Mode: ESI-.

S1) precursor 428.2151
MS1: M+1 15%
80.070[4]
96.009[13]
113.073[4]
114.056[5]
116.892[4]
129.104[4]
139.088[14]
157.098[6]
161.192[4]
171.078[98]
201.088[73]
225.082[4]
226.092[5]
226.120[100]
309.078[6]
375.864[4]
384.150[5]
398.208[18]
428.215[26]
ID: The ion is C18H30N5O7-. Class: Polypeptides. It comes off at 95 s. Collision energy 30.
Peak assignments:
428.215 precursor
226.120 C10H16N3O3-
201.088 C8H13N2O4-
171.078 C7H11N2O3-
157.098 C7H13N2O2-
139.088 C7H11N2O-
129.104 C6H13N2O-
114.056 C5H8NO2-
96.009 C4H2NO2-

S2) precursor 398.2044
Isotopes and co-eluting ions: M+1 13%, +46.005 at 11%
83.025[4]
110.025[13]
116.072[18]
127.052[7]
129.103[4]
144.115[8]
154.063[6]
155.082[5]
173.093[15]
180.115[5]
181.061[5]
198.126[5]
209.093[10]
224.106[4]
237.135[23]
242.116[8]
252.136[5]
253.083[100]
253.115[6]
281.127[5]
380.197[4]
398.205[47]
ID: The ion is best explained as C17H28N5O6-. Co-elutes with S1, which gives this ion as a fragment: possibly formed in the source. It comes off at 95 s. Collision energy 30.
Peak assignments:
398.205 precursor
253.115 C7H17N4O6-
253.083 C11H13N2O5-
252.136 C12H18N3O3-
209.093 C10H13N2O3-
198.126 C9H16N3O2-
181.061 C8H9N2O3-
180.115 C9H14N3O-
173.093 C7H13N2O3-
155.082 C7H11N2O2-
154.063 C6H8N3O2-
144.115 C6H14N3O-
127.052 C5H7N2O2-
116.072 C5H10NO2-
110.025 C5H4NO2-

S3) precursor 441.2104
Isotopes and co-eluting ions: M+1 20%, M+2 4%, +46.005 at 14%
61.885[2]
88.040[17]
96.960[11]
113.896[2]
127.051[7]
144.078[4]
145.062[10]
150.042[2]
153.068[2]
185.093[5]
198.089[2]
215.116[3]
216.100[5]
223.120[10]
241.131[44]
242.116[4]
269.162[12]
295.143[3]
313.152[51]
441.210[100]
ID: Ion C18H29N6O7-, likely [M-H]- of C18H30N6O7; structure open. It comes off at 93 s. Collision energy 30.
Structure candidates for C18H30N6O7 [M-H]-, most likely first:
CC(N)C(=O)NCC(=O)N1CCCC1C(=O)NC(C)C(=O)NCC(=O)NC(C)C(=O)O (in silico) 0.06
CC(NC(=O)CNC(=O)C(C)NC(=O)C1CCCN1C(=O)C(C)NC(=O)CN)C(=O)O (in silico) 0.04
something else 0.90
Peak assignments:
441.210 precursor
313.152 C13H21N4O5-
269.162 C12H21N4O3-
241.131 C10H17N4O3-
216.100 C8H14N3O4-
198.089 C8H12N3O3-
185.093 C8H13N2O3-
153.068 C7H9N2O2-
150.042 C5H4N5O-
145.062 C5H9N2O3-
144.078 C5H10N3O2-
127.051 C5H7N2O2-
88.040 C3H6NO2-

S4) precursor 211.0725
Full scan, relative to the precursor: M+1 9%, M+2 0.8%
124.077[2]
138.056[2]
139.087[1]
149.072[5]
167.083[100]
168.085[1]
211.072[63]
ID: The ion is C9H11N2O4-. It comes off at 89 s. Collision energy 30.
Peak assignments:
211.072 precursor
167.083 C8H11N2O2- loss of CO2
149.072 C8H9N2O- loss of CH2O3

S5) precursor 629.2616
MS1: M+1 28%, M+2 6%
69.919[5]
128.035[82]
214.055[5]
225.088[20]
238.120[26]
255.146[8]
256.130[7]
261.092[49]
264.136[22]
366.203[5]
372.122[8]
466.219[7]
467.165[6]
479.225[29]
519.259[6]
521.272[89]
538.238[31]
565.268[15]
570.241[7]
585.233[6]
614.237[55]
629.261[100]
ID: Ion C26H41N6O10S-, likely [M-H]- of C26H42N6O10S; structure open. It comes off at 96 s. Collision energy 30.
Structure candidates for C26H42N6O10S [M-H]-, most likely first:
CS(=O)CCC(NC(=O)C1CCCN1C(=O)C(CCC(=O)O)NC(=O)C(CCCCN)NC(=O)C1CCC(=O)N1)C(=O)O (in silico) 0.21
something else 0.79
Peak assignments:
629.261 precursor
614.237 C25H38N6O10S-•
538.238 C23H34N6O9-•
521.272 C24H37N6O7-
519.259 C24H35N6O7-
366.203 C18H28N3O5-
264.136 C13H18N3O3-
256.130 C11H18N3O4-
238.120 C11H16N3O3-
225.088 C10H13N2O4-
128.035 C5H6NO3-

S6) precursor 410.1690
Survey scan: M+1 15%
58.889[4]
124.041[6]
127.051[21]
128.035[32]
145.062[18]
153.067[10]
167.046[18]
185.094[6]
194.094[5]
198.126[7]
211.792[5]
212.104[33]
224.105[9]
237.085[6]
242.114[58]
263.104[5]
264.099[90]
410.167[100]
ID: The ion is C17H24N5O7-. It comes off at 96 s. Collision energy 30.
Peak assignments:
410.167 precursor
264.099 C12H14N3O4-
263.104 C13H15N2O4-
242.114 C10H16N3O4-
237.085 C6H13N4O6-
224.105 C10H14N3O3-
212.104 C9H14N3O3-
198.126 C9H16N3O2-
194.094 C9H12N3O2-
185.094 C8H13N2O3-
167.046 C7H7N2O3-
153.067 C7H9N2O2-
145.062 C5H9N2O3-
128.035 C5H6NO3-
127.051 C5H7N2O2-
124.041 C6H6NO2-

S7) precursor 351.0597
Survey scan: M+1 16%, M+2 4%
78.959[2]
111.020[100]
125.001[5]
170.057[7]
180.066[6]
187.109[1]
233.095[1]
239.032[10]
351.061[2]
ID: Ion C11H16N2O9P-, likely [M-H]- of C11H17N2O9P; structure open. Class: Pyrimidine nucleotides. It comes off at 92 s. Collision energy 30.
Peak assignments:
351.061 precursor
239.032 C7H12O7P-
180.066 C9H10NO3-
125.001 C2H6O4P-
111.020 C4H3N2O2-

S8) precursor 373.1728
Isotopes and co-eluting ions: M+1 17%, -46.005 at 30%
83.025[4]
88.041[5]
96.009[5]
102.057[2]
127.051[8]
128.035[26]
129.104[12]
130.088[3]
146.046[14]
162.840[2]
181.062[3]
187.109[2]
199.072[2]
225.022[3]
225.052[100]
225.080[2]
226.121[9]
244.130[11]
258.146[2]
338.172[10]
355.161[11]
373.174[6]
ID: The ion is C15H25N4O7-. It comes off at 91 s. Collision energy 30.
Peak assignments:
373.174 precursor
244.130 C10H18N3O4-
226.121 C10H16N3O3-
225.052 C9H9N2O5-
146.046 C5H8NO4-
129.104 C6H13N2O-
128.035 C5H6NO3-
127.051 C5H7N2O2-
96.009 C4H2NO2-
88.041 C3H6NO2-

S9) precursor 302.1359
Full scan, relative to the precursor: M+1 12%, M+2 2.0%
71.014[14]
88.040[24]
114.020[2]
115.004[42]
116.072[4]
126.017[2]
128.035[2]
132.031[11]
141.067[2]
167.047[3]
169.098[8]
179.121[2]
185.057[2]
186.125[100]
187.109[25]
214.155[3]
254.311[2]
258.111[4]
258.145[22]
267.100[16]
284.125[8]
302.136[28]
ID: The ion is C12H20N3O6-. It comes off at 98 s. Collision energy 30.
Peak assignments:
302.136 precursor
284.125 C12H18N3O5- loss of H2O
267.100 C12H15N2O5- loss of H2O + NH3
258.145 C11H20N3O4- loss of CO2
187.109 C8H15N2O3-
186.125 C8H16N3O2-
169.098 C8H13N2O2-
132.031 C4H6NO4-
116.072 C5H10NO2-
115.004 C4H3O4-
88.040 C3H6NO2-
71.014 C3H3O2-

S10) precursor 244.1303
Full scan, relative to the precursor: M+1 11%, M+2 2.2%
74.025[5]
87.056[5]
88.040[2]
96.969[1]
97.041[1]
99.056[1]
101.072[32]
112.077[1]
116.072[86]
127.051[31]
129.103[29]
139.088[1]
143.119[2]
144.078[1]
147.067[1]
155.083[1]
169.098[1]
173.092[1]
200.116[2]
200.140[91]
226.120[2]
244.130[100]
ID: The ion is C10H18N3O4-. It comes off at 96 s. Collision energy 30.
Peak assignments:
244.130 precursor
200.140 C9H18N3O2- loss of CO2
129.103 C6H13N2O-
127.051 C5H7N2O2-
116.072 C5H10NO2-
101.072 C4H9N2O-
87.056 C3H7N2O-
74.025 C2H4NO2-

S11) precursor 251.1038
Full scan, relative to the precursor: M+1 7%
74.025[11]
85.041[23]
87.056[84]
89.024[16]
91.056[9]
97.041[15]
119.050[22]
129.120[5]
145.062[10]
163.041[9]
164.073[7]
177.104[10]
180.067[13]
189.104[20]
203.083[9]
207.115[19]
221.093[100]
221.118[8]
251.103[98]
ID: Ion C12H15N2O4-, likely [M-H]- of C12H16N2O4; structure open. It comes off at 93 s. Collision energy 30.
Structure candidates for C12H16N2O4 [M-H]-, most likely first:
CC(N)C(=O)NC(Cc1ccc(O)cc1)C(=O)O 0.48
H-Phe-Ser-OH, NC(Cc1ccccc1)C(=O)NC(CO)C(=O)O 0.07
something else 0.45
Peak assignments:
251.103 precursor
221.093 C11H13N2O3- loss of CH2O
207.115 C11H15N2O2- loss of CO2
203.083 C11H11N2O2- loss of CH4O2
189.104 C11H13N2O- loss of CH2O3
180.067 C9H10NO3- loss of C3H5NO
177.104 C10H13N2O- loss of C2H2O3
164.073 C9H10NO2- loss of C3H5NO2
163.041 C9H7O3- loss of C3H8N2O
145.062 C5H9N2O3-
119.050 C8H7O-
97.041 C4H5N2O-
91.056 C7H7-
89.024 C3H5O3-
87.056 C3H7N2O-
85.041 C3H5N2O-
74.025 C2H4NO2-

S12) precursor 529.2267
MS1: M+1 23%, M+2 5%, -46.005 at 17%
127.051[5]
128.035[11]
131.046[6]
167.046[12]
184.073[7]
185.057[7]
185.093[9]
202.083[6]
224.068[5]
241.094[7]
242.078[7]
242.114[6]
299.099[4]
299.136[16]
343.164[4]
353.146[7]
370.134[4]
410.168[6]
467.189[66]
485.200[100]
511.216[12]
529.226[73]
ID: The ion is C21H33N6O10-. It comes off at 97 s. Collision energy 30.
Peak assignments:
529.226 precursor
511.216 C21H31N6O9- loss of H2O
485.200 C19H29N6O9- loss of C2H4O
467.189 C19H27N6O8- loss of C2H6O2
410.168 C17H24N5O7-
299.136 C12H19N4O5-
242.114 C10H16N3O4-
242.078 C9H12N3O5-
241.094 C9H13N4O4-
224.068 C9H10N3O4-
202.083 C7H12N3O4-
185.093 C8H13N2O3-
184.073 C7H10N3O3-
167.046 C7H7N2O3-
131.046 C4H7N2O3-
128.035 C5H6NO3-
127.051 C5H7N2O2-

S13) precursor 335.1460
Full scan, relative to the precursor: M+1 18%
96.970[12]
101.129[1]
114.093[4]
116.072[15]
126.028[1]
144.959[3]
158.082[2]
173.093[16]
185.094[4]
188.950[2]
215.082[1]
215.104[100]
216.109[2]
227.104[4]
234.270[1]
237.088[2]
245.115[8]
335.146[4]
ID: The ion is C13H23N2O8-. It comes off at 90 s. Collision energy 30.
Peak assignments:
335.146 precursor
245.115 C10H17N2O5- loss of C3H6O3
215.104 C9H15N2O4-
173.093 C7H13N2O3-
116.072 C5H10NO2-

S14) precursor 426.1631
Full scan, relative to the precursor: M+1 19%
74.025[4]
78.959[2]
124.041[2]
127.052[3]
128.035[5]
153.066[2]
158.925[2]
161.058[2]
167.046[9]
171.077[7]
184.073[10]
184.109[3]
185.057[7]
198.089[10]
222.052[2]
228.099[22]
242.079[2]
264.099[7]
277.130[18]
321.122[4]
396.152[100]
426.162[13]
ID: Ion C17H24N5O8-, likely [M-H]- of C17H25N5O8; structure open. Class: Polypeptides. It comes off at 98 s. Collision energy 30.
Structure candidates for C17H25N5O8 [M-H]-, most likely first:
O=C(O)CNC(=O)C(CO)NC(=O)C1CCCN1C(=O)CNC(=O)C1CCC(=O)N1 (in silico) 0.16
O=C(O)CNC(=O)CNC(=O)C1CCCN1C(=O)C(CO)NC(=O)C1CCC(=O)N1 (in silico) 0.03
something else 0.81
Peak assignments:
426.162 precursor
396.152 C16H22N5O7- loss of CH2O
277.130 C13H17N4O3-
264.099 C12H14N3O4-
228.099 C9H14N3O4-
198.089 C8H12N3O3-
185.057 C7H9N2O4-
184.073 C7H10N3O3-
171.077 C7H11N2O3-
167.046 C7H7N2O3-
128.035 C5H6NO3-

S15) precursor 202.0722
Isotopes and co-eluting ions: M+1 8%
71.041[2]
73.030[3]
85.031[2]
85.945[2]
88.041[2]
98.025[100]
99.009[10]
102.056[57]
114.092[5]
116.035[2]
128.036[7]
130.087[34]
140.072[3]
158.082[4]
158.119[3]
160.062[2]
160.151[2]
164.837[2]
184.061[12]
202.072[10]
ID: Ion C8H12NO5-, likely [M-H]- of C8H13NO5; structure open. It comes off at 91 s. Collision energy 30.
Peak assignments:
202.072 precursor
184.061 C8H10NO4- loss of H2O
158.082 C7H12NO3- loss of CO2
130.087 C6H12NO2- loss of C2O3
128.036 C5H6NO3- loss of C3H6O2
114.092 C6H12NO- loss of C2O4
102.056 C4H8NO2-
99.009 C4H3O3-
98.025 C4H4NO2-

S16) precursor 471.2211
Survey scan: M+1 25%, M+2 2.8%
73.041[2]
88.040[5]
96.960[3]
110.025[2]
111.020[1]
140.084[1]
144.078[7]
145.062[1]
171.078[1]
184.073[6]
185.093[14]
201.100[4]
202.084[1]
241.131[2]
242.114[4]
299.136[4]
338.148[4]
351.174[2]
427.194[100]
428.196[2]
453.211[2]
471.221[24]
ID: Ion C19H31N6O8-, likely [M-H]- of C19H32N6O8; structure open. It comes off at 90 s. Collision energy 30.
Peak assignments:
471.221 precursor
427.194 C17H27N6O7- loss of C2H4O
338.148 C14H20N5O5-
201.100 C7H13N4O3-
185.093 C8H13N2O3-
184.073 C7H10N3O3-
144.078 C5H10N3O2-
88.040 C3H6NO2-

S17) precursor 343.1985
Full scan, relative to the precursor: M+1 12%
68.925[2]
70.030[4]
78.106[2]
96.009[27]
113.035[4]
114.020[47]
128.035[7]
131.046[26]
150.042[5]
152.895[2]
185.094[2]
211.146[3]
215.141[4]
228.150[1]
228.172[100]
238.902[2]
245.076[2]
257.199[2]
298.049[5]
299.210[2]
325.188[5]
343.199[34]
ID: The ion is C15H27N4O5-. It comes off at 92 s. Collision energy 30.
Peak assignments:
343.199 precursor
325.188 C15H25N4O4- loss of H2O
228.172 C11H22N3O2-
215.141 C10H19N2O3-
131.046 C4H7N2O3-
128.035 C5H6NO3-
114.020 C4H4NO3-
96.009 C4H2NO2-

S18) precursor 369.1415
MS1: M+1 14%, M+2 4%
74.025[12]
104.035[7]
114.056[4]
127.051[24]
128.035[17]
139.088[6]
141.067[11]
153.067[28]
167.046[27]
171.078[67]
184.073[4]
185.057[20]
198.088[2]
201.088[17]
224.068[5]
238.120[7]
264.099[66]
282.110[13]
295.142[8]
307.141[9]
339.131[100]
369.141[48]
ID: Ion C15H21N4O7-, likely [M-H]- of C15H22N4O7; structure open. It comes off at 90 s. Collision energy 30.
Structure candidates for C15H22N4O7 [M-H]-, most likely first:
O=C1CCC(C(=O)NCC(=O)N2CCCC2C(=O)NC(CO)C(=O)O)N1 (in silico) 0.22
something else 0.78
Peak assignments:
369.141 precursor
339.131 C14H19N4O6- loss of CH2O
307.141 C14H19N4O4- loss of CH2O3
282.110 C12H16N3O5- loss of C3H5NO2
264.099 C12H14N3O4-
238.120 C11H16N3O3-
224.068 C9H10N3O4-
201.088 C8H13N2O4-
185.057 C7H9N2O4-
171.078 C7H11N2O3-
167.046 C7H7N2O3-
153.067 C7H9N2O2-
141.067 C6H9N2O2-
139.088 C7H11N2O-
128.035 C5H6NO3-
127.051 C5H7N2O2-
114.056 C5H8NO2-
104.035 C3H6NO3-
74.025 C2H4NO2-

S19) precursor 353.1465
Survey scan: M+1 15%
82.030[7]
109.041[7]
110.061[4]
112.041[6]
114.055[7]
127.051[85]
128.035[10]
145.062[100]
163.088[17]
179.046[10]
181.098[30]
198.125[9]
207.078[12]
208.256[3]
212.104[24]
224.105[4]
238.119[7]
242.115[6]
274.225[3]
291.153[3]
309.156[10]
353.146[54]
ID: Ion C15H21N4O6-, likely [M-H]- of C15H22N4O6; structure open. It comes off at 90 s. Collision energy 30.
Structure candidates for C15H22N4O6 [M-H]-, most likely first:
NC(=O)CCC(NC(=O)C1CCCN1C(=O)C1CCC(=O)N1)C(=O)O (in silico) 0.21
something else 0.79
Peak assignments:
353.146 precursor
309.156 C14H21N4O4- loss of CO2
242.115 C10H16N3O4-
238.119 C11H16N3O3-
212.104 C9H14N3O3-
207.078 C10H11N2O3-
198.125 C9H16N3O2-
181.098 C9H13N2O2-
179.046 C8H7N2O3-
163.088 C9H11N2O-
145.062 C5H9N2O3-
128.035 C5H6NO3-
127.051 C5H7N2O2-
114.055 C5H8NO2-
112.041 C5H6NO2-
110.061 C6H8NO-
109.041 C5H5N2O-
82.030 C4H4NO-

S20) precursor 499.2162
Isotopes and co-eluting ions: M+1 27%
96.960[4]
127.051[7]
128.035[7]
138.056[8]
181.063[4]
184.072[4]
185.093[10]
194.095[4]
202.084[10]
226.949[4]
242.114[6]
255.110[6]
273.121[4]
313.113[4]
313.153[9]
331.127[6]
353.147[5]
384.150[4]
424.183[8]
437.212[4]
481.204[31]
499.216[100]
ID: Ion C20H31N6O9-, likely [M-H]- of C20H32N6O9; structure open. It comes off at 95 s. Collision energy 30.
Peak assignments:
499.216 precursor
481.204 C20H29N6O8- loss of H2O
424.183 C18H26N5O7- loss of C2H5NO2
353.147 C15H21N4O6-
331.127 C12H19N4O7-
273.121 C10H17N4O5-
255.110 C10H15N4O4-
242.114 C10H16N3O4-
202.084 C7H12N3O4-
194.095 C11H14O3-•
185.093 C8H13N2O3-
184.072 C7H10N3O3-
181.063 C8H9N2O3-
138.056 C7H8NO2-
128.035 C5H6NO3-
127.051 C5H7N2O2-

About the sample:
Species: Lacticaseibacillus casei
MS platform: Thermo Orbitrap Exploris 120
Study design: Evolved and wild-type Lacticaseibacillus casei were exposed to hydrogen peroxide oxidative stress for 2 hours. Untargeted metabolomics compared the metabolic pathways of the two strains in positive and negative ion modes.
This injection: genotype: wild type; medium: MRS; material: bacterial cells; dose: 1.5 mM; method: negative ion mode, reversed phase; time: 2 hours; treatment: hydrogen peroxide oxidative stress
Dataset: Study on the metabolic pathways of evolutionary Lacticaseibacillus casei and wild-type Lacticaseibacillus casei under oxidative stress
